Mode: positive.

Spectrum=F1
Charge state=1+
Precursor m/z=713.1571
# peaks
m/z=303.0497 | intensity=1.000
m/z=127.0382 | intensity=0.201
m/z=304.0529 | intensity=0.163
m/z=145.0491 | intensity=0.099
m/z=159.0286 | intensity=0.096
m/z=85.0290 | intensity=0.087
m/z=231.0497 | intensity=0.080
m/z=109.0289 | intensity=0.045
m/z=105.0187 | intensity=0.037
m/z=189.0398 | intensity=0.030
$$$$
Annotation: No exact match. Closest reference: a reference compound, O=c1c(OC2OC(CO)C(OC3OC(CO)C(O)C(O)C3O)C(O)C2O)c(-c2ccc(O)c(O)c2)oc2cc(O)cc(O)c12 ([M+H]+ 627.1556), shifted by +86.0004 (+C3H2O3). Formula C30H32O20, [M+H]+. The scaffold is a hypothesis. Eluted at 232 s.
Assigned peaks: 85.0290 C4H5O2+ | 109.0289 C6H5O2+ | 127.0382 C6H7O3+ | 145.0491 C6H9O4+ | 159.0286 C6H7O5+ | 231.0497 C9H11O7+ | 303.0497 C15H11O7+

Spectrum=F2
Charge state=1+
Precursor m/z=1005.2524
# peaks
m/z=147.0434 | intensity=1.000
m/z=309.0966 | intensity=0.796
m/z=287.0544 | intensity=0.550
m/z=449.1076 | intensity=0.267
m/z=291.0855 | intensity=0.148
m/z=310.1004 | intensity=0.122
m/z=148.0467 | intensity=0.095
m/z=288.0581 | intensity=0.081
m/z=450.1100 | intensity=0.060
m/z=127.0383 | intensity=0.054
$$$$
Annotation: Ion formula C45H49O26+; adduct and structure open. Eluted at 233 s.
Assigned peaks: 127.0383 C6H7O3+ | 147.0434 C9H7O2+ | 287.0544 C15H11O6+ | 291.0855 C15H15O6+ | 309.0966 C15H17O7+ | 449.1076 C21H21O11+

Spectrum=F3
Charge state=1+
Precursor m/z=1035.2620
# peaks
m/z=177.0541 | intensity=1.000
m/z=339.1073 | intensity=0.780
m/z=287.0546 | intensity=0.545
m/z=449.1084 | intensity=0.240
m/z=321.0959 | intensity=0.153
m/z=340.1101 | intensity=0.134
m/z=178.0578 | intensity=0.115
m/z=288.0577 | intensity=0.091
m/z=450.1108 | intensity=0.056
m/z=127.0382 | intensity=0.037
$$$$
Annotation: Ion formula C46H51O27+; adduct and structure open. Likely class: Flavonoids. Eluted at 236 s.
Assigned peaks: 177.0541 C10H9O3+ | 287.0546 C15H11O6+ | 321.0959 C16H17O7+ | 339.1073 C16H19O8+ | 449.1084 C21H21O11+

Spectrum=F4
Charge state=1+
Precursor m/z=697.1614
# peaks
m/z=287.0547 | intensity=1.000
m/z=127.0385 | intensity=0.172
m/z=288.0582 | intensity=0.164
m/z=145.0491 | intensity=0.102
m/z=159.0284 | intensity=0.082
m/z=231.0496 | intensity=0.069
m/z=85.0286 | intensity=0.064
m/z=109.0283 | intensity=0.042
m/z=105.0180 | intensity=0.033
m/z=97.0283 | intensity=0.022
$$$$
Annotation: Ion formula C30H33O19+; adduct and structure open. Likely class: Flavonoids. Eluted at 245 s.
Assigned peaks: 85.0286 C4H5O2+ | 109.0283 C6H5O2+ | 127.0385 C6H7O3+ | 145.0491 C6H9O4+ | 159.0284 C6H7O5+ | 231.0496 C9H11O7+ | 287.0547 C15H11O6+

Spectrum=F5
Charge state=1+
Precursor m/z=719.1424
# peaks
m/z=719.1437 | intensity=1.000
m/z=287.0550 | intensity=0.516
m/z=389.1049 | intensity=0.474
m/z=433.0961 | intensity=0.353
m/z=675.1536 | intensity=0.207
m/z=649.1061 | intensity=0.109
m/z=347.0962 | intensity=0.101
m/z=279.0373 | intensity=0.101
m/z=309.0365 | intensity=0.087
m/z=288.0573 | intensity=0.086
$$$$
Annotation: Likely formula C30H32O19 ([M+Na]+, ion C30H32NaO19+). Likely class: Flavonoids. Eluted at 246 s.
Assigned peaks: 287.0550 C15H11O6+ | 309.0365 C15H10NaO6+ | 347.0962 C14H19O10+ | 389.1049 C14H22NaO11+ | 675.1536 C29H32NaO17+ (loss of CO2) | 719.1437 C30H32NaO19+ (precursor)

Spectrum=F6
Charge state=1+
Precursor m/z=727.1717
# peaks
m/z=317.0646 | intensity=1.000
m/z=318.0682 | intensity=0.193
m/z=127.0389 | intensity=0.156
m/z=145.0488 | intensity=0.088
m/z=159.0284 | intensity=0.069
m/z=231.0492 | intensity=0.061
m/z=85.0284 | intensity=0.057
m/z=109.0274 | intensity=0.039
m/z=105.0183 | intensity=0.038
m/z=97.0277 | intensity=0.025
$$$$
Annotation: Ion formula C31H35O20+; adduct and structure open. Likely class: Flavonoids. Eluted at 249 s.
Assigned peaks: 85.0284 C4H5O2+ | 127.0389 C6H7O3+ | 145.0488 C6H9O4+ | 159.0284 C6H7O5+ | 231.0492 C9H11O7+ | 317.0646 C16H13O7+

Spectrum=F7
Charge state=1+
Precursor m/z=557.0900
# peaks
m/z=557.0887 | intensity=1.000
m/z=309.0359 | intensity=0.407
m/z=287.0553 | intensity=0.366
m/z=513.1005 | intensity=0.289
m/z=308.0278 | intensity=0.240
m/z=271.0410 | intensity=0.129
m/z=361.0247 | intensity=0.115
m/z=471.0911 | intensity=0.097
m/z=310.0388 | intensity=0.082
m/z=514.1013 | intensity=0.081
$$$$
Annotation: C24H22NaO14+ fits the precursor and fragments; [M+Na]+ of C24H22O14. Structure not assigned. Eluted at 249 s.
Assigned peaks: 271.0410 C9H12NaO8+ | 287.0553 C15H11O6+ | 308.0278 C15H9NaO6+• | 309.0359 C15H10NaO6+ | 471.0911 C23H19O11+ (loss of CH3NaO3) | 513.1005 C23H22NaO12+ (loss of CO2) | 557.0887 C24H22NaO14+ (precursor)

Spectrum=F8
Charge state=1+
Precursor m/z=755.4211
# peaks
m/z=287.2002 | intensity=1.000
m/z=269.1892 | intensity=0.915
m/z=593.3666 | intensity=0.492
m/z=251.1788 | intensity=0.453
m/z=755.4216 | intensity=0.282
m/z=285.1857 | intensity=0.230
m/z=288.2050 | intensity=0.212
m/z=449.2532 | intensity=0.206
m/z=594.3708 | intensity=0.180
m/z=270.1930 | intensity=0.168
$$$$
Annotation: Ion formula C39H63O14+; adduct and structure open. Likely class: Steroids and steroid derivatives. Eluted at 254 s.
Assigned peaks: 251.1788 C19H23+ | 269.1892 C19H25O+ | 287.2002 C19H27O2+ | 449.2532 C25H37O7+ | 593.3666 C33H53O9+ (loss of C6H10O5) | 755.4216 C39H63O14+ (precursor)

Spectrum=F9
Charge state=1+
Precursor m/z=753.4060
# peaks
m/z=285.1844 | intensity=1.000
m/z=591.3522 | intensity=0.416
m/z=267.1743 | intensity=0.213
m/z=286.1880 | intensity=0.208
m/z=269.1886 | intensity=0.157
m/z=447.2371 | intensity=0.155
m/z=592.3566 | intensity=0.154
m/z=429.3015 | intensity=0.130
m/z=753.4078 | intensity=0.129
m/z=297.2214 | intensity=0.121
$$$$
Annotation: Ion formula C39H61O14+; adduct and structure open. Likely class: Steroids and steroid derivatives. Eluted at 256 s.
Assigned peaks: 267.1743 C19H23O+ | 269.1886 C19H25O+ | 285.1844 C19H25O2+ | 297.2214 C21H29O+ | 447.2371 C25H35O7+ | 591.3522 C33H51O9+ (loss of C6H10O5) | 753.4078 C39H61O14+ (precursor)

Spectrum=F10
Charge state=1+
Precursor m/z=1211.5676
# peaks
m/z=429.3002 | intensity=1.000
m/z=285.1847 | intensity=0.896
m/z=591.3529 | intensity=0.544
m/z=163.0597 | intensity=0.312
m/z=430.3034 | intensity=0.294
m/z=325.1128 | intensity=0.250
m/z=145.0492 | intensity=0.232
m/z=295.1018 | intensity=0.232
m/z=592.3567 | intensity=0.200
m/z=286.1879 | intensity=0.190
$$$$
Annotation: Ion formula C56H91O28+; adduct and structure open. Likely class: Steroids and steroid derivatives. Eluted at 256 s.
Assigned peaks: 145.0492 C6H9O4+ | 163.0597 C6H11O5+ | 285.1847 C19H25O2+ | 295.1018 C11H19O9+ | 325.1128 C12H21O10+ | 429.3002 C27H41O4+

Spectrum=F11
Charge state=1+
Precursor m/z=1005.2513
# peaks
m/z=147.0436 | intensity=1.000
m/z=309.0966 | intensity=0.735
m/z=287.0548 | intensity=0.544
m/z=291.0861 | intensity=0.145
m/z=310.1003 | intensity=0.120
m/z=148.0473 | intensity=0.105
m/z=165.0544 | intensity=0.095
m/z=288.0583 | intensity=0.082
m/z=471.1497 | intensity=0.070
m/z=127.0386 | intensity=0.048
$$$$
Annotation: Likely formula C45H48O26 ([M+H]+, ion C45H49O26+). Likely class: Flavonoids. Eluted at 265 s.
Assigned peaks: 127.0386 C6H7O3+ | 147.0436 C9H7O2+ | 165.0544 C9H9O3+ | 287.0548 C15H11O6+ | 291.0861 C15H15O6+ | 309.0966 C15H17O7+ | 471.1497 C21H27O12+

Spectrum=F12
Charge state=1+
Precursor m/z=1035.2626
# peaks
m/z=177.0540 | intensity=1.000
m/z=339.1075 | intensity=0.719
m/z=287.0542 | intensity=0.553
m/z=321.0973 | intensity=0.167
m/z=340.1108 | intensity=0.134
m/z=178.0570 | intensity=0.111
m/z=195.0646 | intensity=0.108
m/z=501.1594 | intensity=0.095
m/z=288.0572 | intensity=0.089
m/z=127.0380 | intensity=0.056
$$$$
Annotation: Ion formula C46H51O27+; adduct and structure open. Likely class: Flavonoids. Eluted at 269 s.
Assigned peaks: 127.0380 C6H7O3+ | 177.0540 C10H9O3+ | 195.0646 C10H11O4+ | 287.0542 C15H11O6+ | 321.0973 C16H17O7+ | 339.1075 C16H19O8+ | 501.1594 C22H29O13+

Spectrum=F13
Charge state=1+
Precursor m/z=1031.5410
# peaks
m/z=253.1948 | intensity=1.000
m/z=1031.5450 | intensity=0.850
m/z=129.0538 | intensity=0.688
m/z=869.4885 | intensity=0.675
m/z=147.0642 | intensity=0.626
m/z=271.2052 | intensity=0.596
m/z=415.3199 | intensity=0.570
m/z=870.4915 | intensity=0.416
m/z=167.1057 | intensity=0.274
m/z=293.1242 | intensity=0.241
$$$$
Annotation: Ion formula C51H83O21+; adduct and structure open. Likely class: Steroids and steroid derivatives. Eluted at 278 s.
Assigned peaks: 129.0538 C6H9O3+ | 147.0642 C6H11O4+ | 167.1057 C10H15O2+ | 253.1948 C19H25+ | 271.2052 C19H27O+ | 415.3199 C27H43O3+ | 869.4885 C45H73O16+ (loss of C6H10O5) | 1031.5450 C51H83O21+ (precursor)

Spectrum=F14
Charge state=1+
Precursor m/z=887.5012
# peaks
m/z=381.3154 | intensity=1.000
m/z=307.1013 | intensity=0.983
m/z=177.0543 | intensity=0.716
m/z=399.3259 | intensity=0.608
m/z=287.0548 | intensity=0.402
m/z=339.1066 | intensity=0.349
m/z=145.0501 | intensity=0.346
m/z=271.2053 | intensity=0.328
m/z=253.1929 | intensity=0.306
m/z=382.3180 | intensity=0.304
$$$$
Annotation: Ion formula C45H75O17+; adduct and structure open. Likely class: Steroids and steroid derivatives. Eluted at 279 s.
Assigned peaks: 145.0501 C6H9O4+ | 177.0543 C10H9O3+ | 271.2053 C19H27O+ | 287.0548 C15H11O6+ | 307.1013 C12H19O9+ | 339.1066 C16H19O8+ | 381.3154 C27H41O+ | 399.3259 C27H43O2+

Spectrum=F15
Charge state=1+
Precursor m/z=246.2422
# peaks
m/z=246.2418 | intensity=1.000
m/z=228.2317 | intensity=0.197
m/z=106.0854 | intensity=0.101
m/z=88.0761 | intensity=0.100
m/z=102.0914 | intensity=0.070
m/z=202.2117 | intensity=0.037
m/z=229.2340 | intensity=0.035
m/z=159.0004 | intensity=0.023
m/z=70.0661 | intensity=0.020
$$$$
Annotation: Ion formula C14H32NO2+; adduct and structure open. Likely class: Fatty Acyls. Eluted at 303 s.
Assigned peaks: 228.2317 C14H30NO+ (loss of H2O) | 246.2418 C14H32NO2+ (precursor)

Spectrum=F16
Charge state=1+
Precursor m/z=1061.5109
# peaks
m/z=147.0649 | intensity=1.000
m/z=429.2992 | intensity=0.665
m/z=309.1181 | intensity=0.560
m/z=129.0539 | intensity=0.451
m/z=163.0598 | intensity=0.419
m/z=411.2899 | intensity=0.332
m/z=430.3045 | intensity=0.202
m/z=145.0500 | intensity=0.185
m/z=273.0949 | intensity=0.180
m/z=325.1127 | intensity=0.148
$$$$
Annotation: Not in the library, but it fragments like Zingiberen newsaponin (CC1CCC2(OC1)OC1CC3C4CC=C5CC(OC6OC(CO)C(OC7OC(CO)C(O)C(OC8OC(CO)C(O)C(O)C8O)C7O)C(O)C6OC6OC(C)C(O)C(O)C6O)CCC5(C)C4CCC3(C)C1C2C) offset by +13.9793 = +O -H2. That gives C51H80O23 ([M+H]+). Most simply CH2 oxidized to a carbonyl, position undetermined. The formula is firmer than the structure. Eluted at 352 s.
Assigned peaks: 129.0539 C6H9O3+ | 145.0500 C6H9O4+ | 147.0649 C6H11O4+ | 163.0598 C6H11O5+ | 309.1181 C12H21O9+ | 325.1127 C12H21O10+ | 429.2992 C27H41O4+

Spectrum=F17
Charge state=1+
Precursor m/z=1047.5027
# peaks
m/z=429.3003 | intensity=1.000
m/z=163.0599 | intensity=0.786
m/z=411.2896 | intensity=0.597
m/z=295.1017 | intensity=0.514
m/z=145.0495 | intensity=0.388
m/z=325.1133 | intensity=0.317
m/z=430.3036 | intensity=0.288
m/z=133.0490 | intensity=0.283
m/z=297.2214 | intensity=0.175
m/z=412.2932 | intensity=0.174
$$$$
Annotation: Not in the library, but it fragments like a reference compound (CC1CCC2(OC1)OC1CC3C4CCC5CC(OC6OC(CO)C(OC7OC(CO)C(O)C(OC8OCC(O)C(O)C8O)C7OC7OC(CO)C(O)C(O)C7O)C(O)C6O)C(O)CC5(C)C4=CC(=O)C3(C)C1C2C) offset by -15.9949 = -O. Ion C50H79O23+, neutral C50H78O23. The formula is firmer than the structure. Eluted at 363 s.
Assigned peaks: 133.0490 C5H9O4+ | 145.0495 C6H9O4+ | 163.0599 C6H11O5+ | 295.1017 C11H19O9+ | 297.2214 C21H29O+ | 325.1133 C12H21O10+ | 411.2896 C27H39O3+ | 429.3003 C27H41O4+

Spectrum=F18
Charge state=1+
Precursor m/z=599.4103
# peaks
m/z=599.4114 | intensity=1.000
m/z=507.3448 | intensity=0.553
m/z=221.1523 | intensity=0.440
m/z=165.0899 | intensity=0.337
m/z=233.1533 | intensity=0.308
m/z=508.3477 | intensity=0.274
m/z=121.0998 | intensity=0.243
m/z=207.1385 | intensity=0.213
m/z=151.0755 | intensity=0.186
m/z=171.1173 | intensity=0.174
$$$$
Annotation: Ion formula C40H55O4+; adduct and structure open. Likely class: Prenol lipids. Eluted at 410 s.
Assigned peaks: 151.0755 C9H11O2+ | 165.0899 C10H13O2+ | 171.1173 C13H15+ | 207.1385 C13H19O2+ | 221.1523 C14H21O2+ | 233.1533 C15H21O2+ | 507.3448 C33H47O4+ (loss of C7H8) | 599.4114 C40H55O4+ (precursor)

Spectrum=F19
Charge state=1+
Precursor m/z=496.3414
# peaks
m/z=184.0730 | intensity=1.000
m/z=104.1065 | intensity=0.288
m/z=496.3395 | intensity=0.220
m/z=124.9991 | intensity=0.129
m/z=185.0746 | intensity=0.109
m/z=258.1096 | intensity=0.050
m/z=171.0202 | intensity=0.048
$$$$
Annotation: Lipid: LPC 16:0 (C24H50NO7P, [M+H]+). The spectrum gives chain length, not branching or attachment site. Eluted at 420 s.
Assigned peaks: 104.1065 C5H14NO+ | 124.9991 C2H6O4P+ | 171.0202 C7H8O3P+ | 184.0730 C5H15NO4P+ | 258.1096 C8H21NO6P+ | 496.3395 C24H51NO7P+ (precursor)

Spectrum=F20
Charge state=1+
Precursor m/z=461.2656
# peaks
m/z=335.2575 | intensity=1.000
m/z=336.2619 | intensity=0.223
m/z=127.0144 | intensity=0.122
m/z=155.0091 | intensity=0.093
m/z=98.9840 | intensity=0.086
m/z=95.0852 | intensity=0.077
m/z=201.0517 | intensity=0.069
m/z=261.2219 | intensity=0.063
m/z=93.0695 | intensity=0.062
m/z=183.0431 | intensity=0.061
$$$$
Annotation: Likely formula C23H41O7P ([M+H]+, ion C23H42O7P+). Likely class: Glycerophospholipids. Eluted at 422 s.
Assigned peaks: 93.0695 C7H9+ | 95.0852 C7H11+ | 98.9840 H4O4P+ | 127.0144 C2H8O4P+ | 155.0091 C3H8O5P+ | 183.0431 C12H7O2+ | 201.0517 C5H14O6P+ | 261.2219 C18H29O+ | 335.2575 C21H35O3+ (loss of C2H7O4P)
Structure candidates for C23H41O7P [M+H]+, most likely first: CCC=CCC=CCC=CCCCCCCCC(=O)OCC(O)COP(=O)(O)OCC, p=44% | CCC=CCC=CCC=CCCCCCCCC(=O)OC(CO)COP(=O)(O)OCC (in silico), p=4% | other, p=52%

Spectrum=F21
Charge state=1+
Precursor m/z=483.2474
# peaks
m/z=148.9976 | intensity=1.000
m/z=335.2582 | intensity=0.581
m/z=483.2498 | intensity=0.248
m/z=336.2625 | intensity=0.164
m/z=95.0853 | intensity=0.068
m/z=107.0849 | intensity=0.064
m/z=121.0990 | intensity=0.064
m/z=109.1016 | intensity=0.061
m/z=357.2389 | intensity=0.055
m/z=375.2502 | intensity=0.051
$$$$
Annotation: Likely formula C23H41O7P ([M+Na]+, ion C23H41NaO7P+). Likely class: Glycerophospholipids. Eluted at 422 s.
Assigned peaks: 95.0853 C7H11+ | 107.0849 C8H11+ | 109.1016 C8H13+ | 148.9976 C2H7NaO4P+ | 335.2582 C21H35O3+ (loss of C2H6NaO4P) | 375.2502 C21H36NaO4+ (loss of C2H5O3P) | 483.2498 C23H41NaO7P+ (precursor)
Structure candidates for C23H41O7P [M+Na]+, most likely first: CCC=CCC=CCC=CCCCCCCCC(=O)OCC(O)COP(=O)(O)OCC, p=43% | CCC=CCC=CCC=CCCCCCCCC(=O)OC(CO)COP(=O)(O)OCC (in silico), p=3% | other, p=54%

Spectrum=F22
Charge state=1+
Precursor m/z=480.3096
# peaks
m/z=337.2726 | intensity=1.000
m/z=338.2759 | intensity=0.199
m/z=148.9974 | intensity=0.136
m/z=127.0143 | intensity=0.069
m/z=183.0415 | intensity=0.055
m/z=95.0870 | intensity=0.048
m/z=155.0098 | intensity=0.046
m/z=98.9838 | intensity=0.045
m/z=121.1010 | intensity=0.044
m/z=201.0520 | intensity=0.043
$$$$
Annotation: Likely formula C23H43O7P ([M+NH4]+, ion C23H47NO7P+). Likely class: Glycerophospholipids. Eluted at 447 s.
Assigned peaks: 98.9838 H4O4P+ | 121.1010 C9H13+ | 127.0143 C2H8O4P+ | 155.0098 C3H8O5P+ | 183.0415 C5H12O5P+ | 201.0520 C5H14O6P+ | 337.2726 C21H37O3+ (loss of C2H10NO4P)
Structure candidates for C23H43O7P [M+NH4]+, most likely first: CCCCCC=CCC=CCCCCCCCC(=O)OCC(O)COP(=O)(O)OCC, p=45% | CCCCCC=CCC=CCCCCCCCC(=O)OCC(O)COP(=O)(OC)OC (in silico), p=6% | other, p=49%

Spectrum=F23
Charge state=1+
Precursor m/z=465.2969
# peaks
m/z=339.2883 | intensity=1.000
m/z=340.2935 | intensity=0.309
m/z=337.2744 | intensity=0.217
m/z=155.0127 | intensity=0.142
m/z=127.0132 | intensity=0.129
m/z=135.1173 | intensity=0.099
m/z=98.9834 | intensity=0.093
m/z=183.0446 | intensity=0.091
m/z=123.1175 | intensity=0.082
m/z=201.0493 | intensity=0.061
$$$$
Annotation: Likely formula C23H45O7P ([M+H]+, ion C23H46O7P+). Likely class: Glycerophospholipids. Eluted at 478 s.
Assigned peaks: 98.9834 H4O4P+ | 123.1175 C9H15+ | 135.1173 C10H15+ | 337.2744 C21H37O3+ (loss of C2H9O4P) | 339.2883 C21H39O3+ (loss of C2H7O4P)
Structure candidates for C23H45O7P [M+H]+, most likely first: CCCCCCCCC=CCCCCCCCC(=O)OCC(O)COP(=O)(O)OCC, p=48% | CCCCCCCCC=CCCCCCCCC(=O)OCC(O)COP(=O)(OC)OC, p=19% | other, p=33%

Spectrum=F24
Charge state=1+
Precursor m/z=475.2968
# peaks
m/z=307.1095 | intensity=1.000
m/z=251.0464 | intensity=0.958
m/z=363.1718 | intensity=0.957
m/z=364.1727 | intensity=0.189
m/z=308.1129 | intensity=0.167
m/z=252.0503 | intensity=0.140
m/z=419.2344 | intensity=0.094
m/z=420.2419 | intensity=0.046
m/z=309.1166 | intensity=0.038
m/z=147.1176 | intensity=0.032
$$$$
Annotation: Likely formula C28H43O4P ([M+H]+, ion C28H44O4P+). Likely class: Organic phosphoric acids and derivatives. Eluted at 496 s.
Assigned peaks: 251.0464 C12H12O4P+ | 307.1095 C16H20O4P+ (loss of C12H24) | 363.1718 C20H28O4P+ (loss of C8H16) | 419.2344 C24H36O4P+ (loss of C4H8)
Structure candidates for C28H43O4P [M+H]+, most likely first: bis(2,4-ditert-butylphenyl) hydrogen phosphate, CC(C)(C)c1ccc(OP(=O)(O)Oc2ccc(C(C)(C)C)cc2C(C)(C)C)c(C(C)(C)C)c1, p=30% | bis(2,6-ditert-butylphenyl) hydrogen phosphate, CC(C)(C)c1cccc(C(C)(C)C)c1OP(=O)(O)Oc1c(C(C)(C)C)cccc1C(C)(C)C, p=7% | CC(C)(C)CC(C)(C)c1ccc(OP(=O)(O)Oc2ccc(C(C)(C)CC(C)(C)C)cc2)cc1, p=4% | bis(3,5-ditert-butylphenyl) hydrogen phosphate, CC(C)(C)c1cc(OP(=O)(O)Oc2cc(C(C)(C)C)cc(C(C)(C)C)c2)cc(C(C)(C)C)c1, p=3% | other, p=56%

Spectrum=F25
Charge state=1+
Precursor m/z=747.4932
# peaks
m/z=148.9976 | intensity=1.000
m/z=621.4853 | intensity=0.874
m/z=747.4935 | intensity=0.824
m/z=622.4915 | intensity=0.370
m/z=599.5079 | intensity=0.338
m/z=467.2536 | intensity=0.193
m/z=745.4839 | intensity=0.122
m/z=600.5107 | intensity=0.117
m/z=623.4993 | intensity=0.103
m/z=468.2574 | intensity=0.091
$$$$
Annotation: Likely formula C41H73O8P ([M+Na]+, ion C41H73NaO8P+). Likely class: Glycerophospholipids. Eluted at 560 s.
Assigned peaks: 148.9976 C2H7NaO4P+ | 623.4993 C39H68NaO4+ (loss of C2H5O4P) | 747.4935 C41H73NaO8P+ (precursor)
Structure candidates for C41H73O8P [M+Na]+, most likely first: CCCCCC=CCC=CCCCCCCCC(=O)OCC(COP(=O)(O)OCC)OC(=O)CCCCCCCC=CCC=CCCCCC, p=30% | CCCC=CCC=CCCCCCCCC(=O)OCC(COP(=O)(O)OCC)OC(=O)CCCCCCCCCC=CCC=CCCCCC, p=7% | CCCCC=CCC=CCCCCCCCC(=O)OCC(COP(=O)(O)OCC)OC(=O)CCCCCCCC=CCC=CCCCCCC, p=3% | other, p=60%

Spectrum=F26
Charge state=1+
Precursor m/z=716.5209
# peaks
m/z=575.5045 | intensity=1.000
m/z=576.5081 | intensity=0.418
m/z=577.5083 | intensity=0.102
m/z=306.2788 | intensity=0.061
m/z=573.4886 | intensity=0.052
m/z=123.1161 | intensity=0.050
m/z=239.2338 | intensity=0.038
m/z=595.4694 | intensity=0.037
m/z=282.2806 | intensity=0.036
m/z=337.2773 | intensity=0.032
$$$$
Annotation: [M+H]+ of PE 34:2, C39H74NO8P (rule-based lipid annotation). Eluted at 572 s.
Assigned peaks: 123.1161 C9H15+ | 306.2788 C20H36NO+ | 573.4886 C37H65O4+ (loss of C2H10NO4P) | 575.5045 C37H67O4+ (loss of C2H8NO4P)

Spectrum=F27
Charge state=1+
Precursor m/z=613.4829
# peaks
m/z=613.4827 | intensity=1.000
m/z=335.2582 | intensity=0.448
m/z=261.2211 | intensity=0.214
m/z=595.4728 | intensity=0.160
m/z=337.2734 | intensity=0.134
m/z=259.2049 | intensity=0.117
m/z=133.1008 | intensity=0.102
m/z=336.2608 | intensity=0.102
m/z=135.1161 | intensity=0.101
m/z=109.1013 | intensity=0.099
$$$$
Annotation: Ion formula C39H65O5+; adduct and structure open. Likely class: Glycerolipids. Eluted at 575 s.
Assigned peaks: 109.1013 C8H13+ | 133.1008 C10H13+ | 135.1161 C10H15+ | 259.2049 C18H27O+ | 261.2211 C18H29O+ | 335.2582 C21H35O3+ | 337.2734 C21H37O3+ | 595.4728 C39H63O4+ (loss of H2O) | 613.4827 C39H65O5+ (precursor)

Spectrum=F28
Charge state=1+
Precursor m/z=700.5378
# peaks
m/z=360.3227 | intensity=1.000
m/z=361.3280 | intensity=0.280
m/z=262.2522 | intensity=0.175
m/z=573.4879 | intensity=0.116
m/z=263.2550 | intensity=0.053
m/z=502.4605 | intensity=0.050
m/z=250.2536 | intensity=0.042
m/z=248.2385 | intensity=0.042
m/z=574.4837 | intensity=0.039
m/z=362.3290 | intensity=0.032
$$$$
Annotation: Likely formula C39H73NO9 ([M+H]+, ion C39H74NO9+). Likely class: Sphingolipids. Eluted at 583 s.
Assigned peaks: 250.2536 C17H32N+ | 262.2522 C18H32N+ | 502.4605 C33H60NO2+ (loss of C6H14O7) | 573.4879 C37H65O4+ (loss of C2H9NO5)

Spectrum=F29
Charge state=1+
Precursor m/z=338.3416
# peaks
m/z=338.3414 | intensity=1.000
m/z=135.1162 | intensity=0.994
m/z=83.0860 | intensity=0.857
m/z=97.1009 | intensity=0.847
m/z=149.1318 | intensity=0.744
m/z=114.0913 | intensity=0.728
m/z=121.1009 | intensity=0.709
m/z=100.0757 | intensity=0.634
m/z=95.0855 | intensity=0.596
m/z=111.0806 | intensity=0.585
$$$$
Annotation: Ion formula C22H44NO+; adduct and structure open. Likely class: Fatty Acyls. Eluted at 584 s.
Assigned peaks: 83.0860 C6H11+ | 95.0855 C7H11+ | 97.1009 C7H13+ | 100.0757 C5H10NO+ | 111.0806 C7H11O+ | 114.0913 C6H12NO+ | 121.1009 C9H13+ | 135.1162 C10H15+ | 149.1318 C11H17+ (loss of C11H27NO) | 338.3414 C22H44NO+ (precursor)

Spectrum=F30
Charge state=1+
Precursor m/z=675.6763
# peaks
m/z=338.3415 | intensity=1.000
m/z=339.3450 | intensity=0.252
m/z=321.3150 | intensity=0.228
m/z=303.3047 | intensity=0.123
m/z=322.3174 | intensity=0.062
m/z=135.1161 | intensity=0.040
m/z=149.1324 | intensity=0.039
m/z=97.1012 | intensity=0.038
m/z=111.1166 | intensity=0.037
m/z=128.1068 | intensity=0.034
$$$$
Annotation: Ion formula C44H87N2O2+; adduct and structure open. Likely class: Fatty Acyls. Eluted at 584 s.
Assigned peaks: 303.3047 C22H39+ | 321.3150 C22H41O+ | 338.3415 C22H44NO+

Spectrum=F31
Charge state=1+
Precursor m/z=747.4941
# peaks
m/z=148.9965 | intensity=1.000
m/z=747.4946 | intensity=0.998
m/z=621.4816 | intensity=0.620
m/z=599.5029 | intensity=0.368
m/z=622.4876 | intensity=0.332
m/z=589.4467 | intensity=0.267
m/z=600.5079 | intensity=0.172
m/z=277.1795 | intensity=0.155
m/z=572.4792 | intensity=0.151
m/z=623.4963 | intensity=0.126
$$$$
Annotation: Likely formula C41H73O8P ([M+Na]+, ion C41H73NaO8P+). Likely class: Glycerophospholipids. Eluted at 592 s.
Assigned peaks: 148.9965 C2H7NaO4P+ | 277.1795 C17H25O3+ | 572.4792 C37H64O4+• | 599.5029 C39H67O4+ (loss of C2H6NaO4P) | 747.4946 C41H73NaO8P+ (precursor)
Structure candidates for C41H73O8P [M+Na]+, most likely first: CCCCCC=CCC=CCCCCCCCC(=O)OCC(COP(=O)(O)OCC)OC(=O)CCCCCCCC=CCC=CCCCCC, p=30% | CCCC=CCC=CCCCCCCCC(=O)OCC(COP(=O)(O)OCC)OC(=O)CCCCCCCCCC=CCC=CCCCCC, p=7% | CCCCC=CCC=CCCCCCCCC(=O)OCC(COP(=O)(O)OCC)OC(=O)CCCCCCCC=CCC=CCCCCCC, p=3% | other, p=60%

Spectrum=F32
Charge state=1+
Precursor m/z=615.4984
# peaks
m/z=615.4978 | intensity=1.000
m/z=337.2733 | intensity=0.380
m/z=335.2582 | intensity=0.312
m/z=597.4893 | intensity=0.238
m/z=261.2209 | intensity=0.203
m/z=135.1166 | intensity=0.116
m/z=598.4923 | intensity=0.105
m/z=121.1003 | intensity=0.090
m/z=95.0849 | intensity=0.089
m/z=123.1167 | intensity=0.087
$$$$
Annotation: Ion formula C39H67O5+; adduct and structure open. Likely class: Glycerolipids. Eluted at 595 s.
Assigned peaks: 95.0849 C7H11+ | 121.1003 C9H13+ | 123.1167 C9H15+ | 135.1166 C10H15+ | 261.2209 C18H29O+ | 335.2582 C21H35O3+ | 337.2733 C21H37O3+ | 597.4893 C39H65O4+ (loss of H2O) | 615.4978 C39H67O5+ (precursor)

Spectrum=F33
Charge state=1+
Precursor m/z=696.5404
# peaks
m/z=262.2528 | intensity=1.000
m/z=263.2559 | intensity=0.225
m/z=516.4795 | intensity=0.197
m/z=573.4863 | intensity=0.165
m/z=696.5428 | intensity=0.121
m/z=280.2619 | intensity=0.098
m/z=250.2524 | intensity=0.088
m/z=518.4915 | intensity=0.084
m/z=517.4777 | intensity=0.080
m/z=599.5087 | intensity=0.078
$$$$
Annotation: Likely formula C40H73NO8 ([M+H]+, ion C40H74NO8+). Likely class: Sphingolipids. Eluted at 599 s.
Assigned peaks: 250.2524 C17H32N+ | 262.2528 C18H32N+ | 280.2619 C18H34NO+ | 517.4777 C38H61+ (loss of C2H13NO8) | 518.4915 C34H64NO2+ (loss of C6H10O6) | 573.4863 C37H65O4+ (loss of C3H9NO4) | 696.5428 C40H74NO8+ (precursor)

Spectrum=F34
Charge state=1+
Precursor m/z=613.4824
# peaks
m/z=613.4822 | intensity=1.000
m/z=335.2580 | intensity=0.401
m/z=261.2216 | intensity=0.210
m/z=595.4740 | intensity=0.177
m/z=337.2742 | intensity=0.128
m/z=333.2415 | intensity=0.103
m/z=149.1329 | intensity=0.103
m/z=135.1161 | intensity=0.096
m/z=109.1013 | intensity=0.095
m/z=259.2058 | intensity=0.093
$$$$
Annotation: Likely formula C39H64O5 ([M+H]+, ion C39H65O5+). Likely class: Glycerolipids. Eluted at 607 s.
Assigned peaks: 109.1013 C8H13+ | 135.1161 C10H15+ | 149.1329 C11H17+ | 259.2058 C18H27O+ | 261.2216 C18H29O+ | 333.2415 C21H33O3+ | 335.2580 C21H35O3+ | 337.2742 C21H37O3+ | 613.4822 C39H65O5+ (precursor)

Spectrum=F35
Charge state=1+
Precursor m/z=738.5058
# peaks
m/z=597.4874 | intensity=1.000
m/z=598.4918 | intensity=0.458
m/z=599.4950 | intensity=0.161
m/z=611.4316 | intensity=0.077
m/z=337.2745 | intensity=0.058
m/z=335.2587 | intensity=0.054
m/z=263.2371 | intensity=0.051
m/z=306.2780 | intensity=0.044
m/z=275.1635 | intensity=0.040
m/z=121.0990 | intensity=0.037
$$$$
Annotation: Level 3: PE 36:5 | C41H72NO8P | [M+H]+. Eluted at 607 s.
Assigned peaks: 263.2371 C18H31O+ | 275.1635 C17H23O3+ | 306.2780 C20H36NO+ | 335.2587 C21H35O3+ | 337.2745 C21H37O3+ | 597.4874 C39H65O4+ (loss of C2H8NO4P)

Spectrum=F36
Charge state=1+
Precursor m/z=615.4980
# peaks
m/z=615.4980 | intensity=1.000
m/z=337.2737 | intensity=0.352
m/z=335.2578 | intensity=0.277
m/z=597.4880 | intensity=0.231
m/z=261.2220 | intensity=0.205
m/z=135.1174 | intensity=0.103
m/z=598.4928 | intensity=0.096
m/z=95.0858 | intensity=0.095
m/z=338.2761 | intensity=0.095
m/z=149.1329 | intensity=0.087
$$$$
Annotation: Ion formula C39H67O5+; adduct and structure open. Likely class: Glycerolipids. Eluted at 628 s.
Assigned peaks: 95.0858 C7H11+ | 135.1174 C10H15+ | 149.1329 C11H17+ | 261.2220 C18H29O+ | 335.2578 C21H35O3+ | 337.2737 C21H37O3+ | 597.4880 C39H65O4+ (loss of H2O) | 615.4980 C39H67O5+ (precursor)

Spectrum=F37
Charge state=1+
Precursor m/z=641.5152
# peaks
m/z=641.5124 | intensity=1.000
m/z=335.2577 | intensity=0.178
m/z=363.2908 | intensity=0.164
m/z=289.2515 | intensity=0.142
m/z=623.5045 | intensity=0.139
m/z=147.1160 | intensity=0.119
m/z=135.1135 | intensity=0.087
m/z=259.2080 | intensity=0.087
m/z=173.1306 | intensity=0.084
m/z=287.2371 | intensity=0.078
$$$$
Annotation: Likely formula C41H68O5 ([M+H]+, ion C41H69O5+). Likely class: Glycerolipids. Eluted at 634 s.
Assigned peaks: 147.1160 C11H15+ | 287.2371 C20H31O+ | 289.2515 C20H33O+ | 335.2577 C21H35O3+ | 623.5045 C41H67O4+ (loss of H2O) | 641.5124 C41H69O5+ (precursor)

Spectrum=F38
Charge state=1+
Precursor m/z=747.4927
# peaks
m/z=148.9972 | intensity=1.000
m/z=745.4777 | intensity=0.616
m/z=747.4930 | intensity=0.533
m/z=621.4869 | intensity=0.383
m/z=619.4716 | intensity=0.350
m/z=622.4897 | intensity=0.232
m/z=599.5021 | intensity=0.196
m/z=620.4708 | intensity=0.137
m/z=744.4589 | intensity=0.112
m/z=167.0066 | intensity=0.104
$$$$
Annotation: [M+Na]+ of C41H73O8P: CCCCCC=CCC=CCCCCCCCC(=O)OCC(COP(=O)(O)OCC)OC(=O)CCCCCCCC=CCC=CCCCCC, or an isomer much like it. Likely class: Glycerophospholipids. Eluted at 638 s.
Assigned peaks: 148.9972 C2H7NaO4P+ | 747.4930 C41H73NaO8P+ (precursor)
Structure candidates for C41H73O8P [M+Na]+, most likely first: CCCCCC=CCC=CCCCCCCCC(=O)OCC(COP(=O)(O)OCC)OC(=O)CCCCCCCC=CCC=CCCCCC, p=31% | CCCCCC=CCC=CCC=CCC=CCCCC(=O)OC(COC(=O)CCCCCCCCCCCCCCC)COP(=O)(O)OCC, p=9% | CCCCC=CCC=CCCCCCCCC(=O)OCC(COP(=O)(O)OCC)OC(=O)CCCCCCCC=CCC=CCCCCCC, p=3% | other, p=57%

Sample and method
Source given for the study: food metagenome
Mass spectrometer: maXis
Preparation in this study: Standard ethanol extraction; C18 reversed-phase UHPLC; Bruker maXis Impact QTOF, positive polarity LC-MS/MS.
Sample metadata: method: C18 RP-UHPLC, positive mode, maXis Impact; extract: ethanol; material: leek
Title: GFOP - Food - Plate20 fruit/veg
Tags: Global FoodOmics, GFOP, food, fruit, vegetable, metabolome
